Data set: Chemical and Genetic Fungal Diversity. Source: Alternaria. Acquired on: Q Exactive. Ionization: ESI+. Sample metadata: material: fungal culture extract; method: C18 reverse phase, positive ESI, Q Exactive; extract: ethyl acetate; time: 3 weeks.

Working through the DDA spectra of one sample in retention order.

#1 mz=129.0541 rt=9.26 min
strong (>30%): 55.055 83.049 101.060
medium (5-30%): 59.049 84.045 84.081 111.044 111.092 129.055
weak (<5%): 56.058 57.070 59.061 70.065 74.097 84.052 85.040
Ion formula C6H9O3+; adduct and structure open. Likely class: Lactones. Estimated probability 1.00.
Peaks:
  129.055: C6H9O3+ (precursor)
  111.044: C6H7O2+ loss of H2O
  101.060: C5H9O2+ loss of CO
  83.049: C5H7O+ loss of CH2O2
  59.049: C3H7O+ loss of C3H2O2
  55.055: C4H7+ loss of C2H2O3

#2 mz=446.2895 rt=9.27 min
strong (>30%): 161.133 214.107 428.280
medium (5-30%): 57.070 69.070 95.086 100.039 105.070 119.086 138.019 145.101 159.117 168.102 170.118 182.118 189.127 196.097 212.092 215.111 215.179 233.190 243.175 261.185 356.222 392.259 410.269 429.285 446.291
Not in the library, but it fragments like a known compound (CCC(C)c1c(O)c(C(=O)C2C3C(C)CC(C)CC3C=CC2C2(C)OC2C)c(O)n1C) offset by +15.9949 = +O. That gives C26H39NO5 ([M+H]+). The link is tentative.
Peaks:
  446.291: C26H40NO5+ (precursor)
  428.280: C26H38NO4+ loss of H2O
  410.269: C26H36NO3+ loss of 2 H2O
  356.222: C22H30NO3+ loss of C4H10O2
  261.185: C17H25O2+
  243.175: C17H23O+
  233.190: C16H25O+
  215.179: C16H23+
  214.107: C10H16NO4+
  212.092: C10H14NO4+
  196.097: C10H14NO3+
  189.127: C13H17O+
  182.118: C10H16NO2+
  170.118: C9H16NO2+
  168.102: C9H14NO2+
  161.133: C12H17+
  159.117: C12H15+
  145.101: C11H13+
  119.086: C9H11+
  105.070: C8H9+
  95.086: C7H11+
  69.070: C5H9+
  57.070: C4H9+

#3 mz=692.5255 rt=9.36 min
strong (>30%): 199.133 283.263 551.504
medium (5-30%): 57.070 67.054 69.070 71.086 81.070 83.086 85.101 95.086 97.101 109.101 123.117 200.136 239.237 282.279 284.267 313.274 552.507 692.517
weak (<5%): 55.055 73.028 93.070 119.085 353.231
Lipid: PE 32:0 (C37H74NO8P, [M+H]+).
Peaks:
  692.517: C37H75NO8P+ (precursor)
  551.504: C35H67O4+
  313.274: C19H37O3+
  283.263: C18H35O2+
  282.279: C18H36NO+
  239.237: C16H31O+
  199.133: C11H19O3+
  123.117: C9H15+
  109.101: C8H13+
  97.101: C7H13+
  95.086: C7H11+
  85.101: C6H13+
  83.086: C6H11+
  81.070: C6H9+
  71.086: C5H11+
  69.070: C5H9+
  67.054: C5H7+
  57.070: C4H9+
